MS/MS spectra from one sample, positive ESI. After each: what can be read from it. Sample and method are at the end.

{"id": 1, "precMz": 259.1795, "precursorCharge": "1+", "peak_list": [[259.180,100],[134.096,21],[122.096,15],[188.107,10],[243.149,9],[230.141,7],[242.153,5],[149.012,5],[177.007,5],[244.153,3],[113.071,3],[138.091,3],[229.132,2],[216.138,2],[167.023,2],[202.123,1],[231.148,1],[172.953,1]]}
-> Composition C16H23N2O+; not identified further. tR 6.7 min.
Ranked candidates for C16H22N2O [M+H]+: 0.11 CCC1=C(C)C(=O)NC1=Cc1[nH]c(C)c(CC)c1C; 0.89 other
Peaks: 113.071: C5H9N2O+; 122.096: C8H12N+; 134.096: C9H12N+; 138.091: C8H12NO+; 188.107: C12H14NO+ (C4H9N lost); 202.123: C13H16NO+ (C3H7N lost); 216.138: C14H18NO+ (C2H5N lost); 230.141: C14H18N2O+•; 231.148: C14H19N2O+ (C2H4 lost); 242.153: C16H20NO+ (NH3 lost); 243.149: C15H19N2O+ (CH4 lost); 259.180: C16H23N2O+ (precursor)

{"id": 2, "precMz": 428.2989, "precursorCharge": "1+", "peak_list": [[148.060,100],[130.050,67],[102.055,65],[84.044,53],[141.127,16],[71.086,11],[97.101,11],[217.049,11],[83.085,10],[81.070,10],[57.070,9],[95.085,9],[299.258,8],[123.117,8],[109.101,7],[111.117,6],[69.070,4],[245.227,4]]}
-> Likely formula C23H41NO6 ([M+H]+, ion C23H42NO6+). Class: Carboxylic acids and derivatives. tR 6.8 min.
Peaks: 57.070: C4H9+; 71.086: C5H11+; 81.070: C6H9+; 83.085: C6H11+; 84.044: C4H6NO+; 95.085: C7H11+; 97.101: C7H13+; 102.055: C4H8NO2+; 109.101: C8H13+; 111.117: C8H15+; 123.117: C9H15+; 130.050: C5H8NO3+; 141.127: C9H17O+; 148.060: C5H10NO4+; 299.258: C18H35O3+

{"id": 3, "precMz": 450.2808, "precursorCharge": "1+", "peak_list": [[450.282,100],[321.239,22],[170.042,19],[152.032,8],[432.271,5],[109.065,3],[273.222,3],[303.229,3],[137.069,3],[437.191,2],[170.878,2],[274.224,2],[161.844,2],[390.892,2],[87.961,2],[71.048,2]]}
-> Composition C23H41NNaO6+; not identified further. tR 6.8 min.
Peaks: 71.048: C4H7O+; 109.065: C7H9O+; 152.032: C5H7NNaO3+; 170.042: C5H9NNaO4+; 273.222: C19H29O+; 303.229: C18H32NaO2+; 321.239: C18H34NaO3+; 432.271: C23H39NNaO5+ (H2O lost); 450.282: C23H41NNaO6+ (precursor)

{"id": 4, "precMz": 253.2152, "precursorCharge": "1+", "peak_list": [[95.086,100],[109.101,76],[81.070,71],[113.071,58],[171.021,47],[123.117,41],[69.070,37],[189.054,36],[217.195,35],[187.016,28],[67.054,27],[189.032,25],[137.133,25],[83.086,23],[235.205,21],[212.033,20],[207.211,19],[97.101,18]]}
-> Composition C16H29O2+; not identified further. tR 7.4 min.
Peaks: 67.054: C5H7+; 69.070: C5H9+; 81.070: C6H9+; 83.086: C6H11+; 95.086: C7H11+; 97.101: C7H13+; 109.101: C8H13+; 123.117: C9H15+; 137.133: C10H17+; 207.211: C15H27+ (CH2O2 lost); 217.195: C16H25+ (2 H2O lost); 235.205: C16H27O+ (H2O lost)

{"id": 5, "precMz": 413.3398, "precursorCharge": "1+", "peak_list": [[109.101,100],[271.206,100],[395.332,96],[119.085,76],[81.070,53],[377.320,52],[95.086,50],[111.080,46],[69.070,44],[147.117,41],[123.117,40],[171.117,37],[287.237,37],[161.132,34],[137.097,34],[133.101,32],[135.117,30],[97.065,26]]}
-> Likely formula C28H44O2 ([M+H]+, ion C28H45O2+). tR 7.8 min.
Peaks: 69.070: C5H9+; 81.070: C6H9+; 95.086: C7H11+; 97.065: C6H9O+; 109.101: C8H13+; 111.080: C7H11O+; 119.085: C9H11+; 123.117: C9H15+; 133.101: C10H13+; 135.117: C10H15+; 137.097: C9H13O+; 147.117: C11H15+; 161.132: C12H17+; 171.117: C13H15+; 271.206: C19H27O+; 287.237: C20H31O+; 377.320: C28H41+ (2 H2O lost); 395.332: C28H43O+ (H2O lost)

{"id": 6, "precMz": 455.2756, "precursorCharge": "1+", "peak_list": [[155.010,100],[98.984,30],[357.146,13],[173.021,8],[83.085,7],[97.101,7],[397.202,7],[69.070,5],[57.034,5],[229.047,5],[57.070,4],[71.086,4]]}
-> Likely formula C21H43O8P ([M+H]+, ion C21H44O8P+). Class: Glycerophospholipids. tR 7.9 min.
Peaks: 57.034: C3H5O+; 57.070: C4H9+; 69.070: C5H9+; 83.085: C6H11+; 97.101: C7H13+; 98.984: H4O4P+; 155.010: C3H8O5P+; 173.021: C3H10O6P+; 229.047: C6H14O7P+

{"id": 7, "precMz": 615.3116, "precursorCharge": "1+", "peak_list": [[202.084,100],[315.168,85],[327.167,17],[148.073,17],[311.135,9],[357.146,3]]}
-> Likely formula C33H44N4O6 ([M+Na]+, ion C33H44N4NaO6+). tR 7.9 min.
Ranked candidates for C33H44N4O6 [M+Na]+: 0.14 C=CC1=C(C)C(Cc2[nH]c(CC3=C(CCC(=O)O)C(C)C(=CC4NC(=O)C(C)C4CC)N3)c(CCC(=O)O)c2C)NC1=O; 0.86 other
Peaks: 148.073: C7H11NNaO+; 202.084: C10H13NNaO2+; 315.168: C16H24N2NaO3+

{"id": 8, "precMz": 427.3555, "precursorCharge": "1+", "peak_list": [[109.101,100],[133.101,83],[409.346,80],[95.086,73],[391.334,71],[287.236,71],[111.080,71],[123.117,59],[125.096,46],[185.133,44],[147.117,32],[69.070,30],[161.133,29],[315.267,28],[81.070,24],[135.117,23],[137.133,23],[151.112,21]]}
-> Composition C29H47O2+; not identified further. tR 8.2 min.
Ranked candidates for C29H46O2 [M+H]+: 0.07 CC1(C)CCC23CCC4(C)C(CCC5C6(C)CCC(=O)C(C)(C)C6CCC54C)C2C1O3; 0.06 CC1CCC2(C)C(=O)C=C3C(CCC4C3(C)CCC3C(C)(C)C(O)CCC43C)C2C1C; 0.87 other
Peaks: 69.070: C5H9+; 81.070: C6H9+; 95.086: C7H11+; 109.101: C8H13+; 111.080: C7H11O+; 123.117: C9H15+; 125.096: C8H13O+; 133.101: C10H13+; 135.117: C10H15+; 137.133: C10H17+; 147.117: C11H15+; 151.112: C10H15O+; 161.133: C12H17+; 185.133: C14H17+; 287.236: C20H31O+; 409.346: C29H45O+ (H2O lost)

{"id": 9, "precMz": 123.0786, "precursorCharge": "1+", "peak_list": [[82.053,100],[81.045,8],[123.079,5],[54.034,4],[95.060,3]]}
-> No confident match or formula. tR 11.5 min.

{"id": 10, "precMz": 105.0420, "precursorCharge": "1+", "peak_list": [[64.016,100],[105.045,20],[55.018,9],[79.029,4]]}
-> Composition C4H6N2Na+; not identified further. tR 11.7 min.
Peaks: 64.016: C2H3NNa+ (C2H3N lost)

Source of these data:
Source: Ceratotherium simum
Acquired on: Q Exactive
Preparation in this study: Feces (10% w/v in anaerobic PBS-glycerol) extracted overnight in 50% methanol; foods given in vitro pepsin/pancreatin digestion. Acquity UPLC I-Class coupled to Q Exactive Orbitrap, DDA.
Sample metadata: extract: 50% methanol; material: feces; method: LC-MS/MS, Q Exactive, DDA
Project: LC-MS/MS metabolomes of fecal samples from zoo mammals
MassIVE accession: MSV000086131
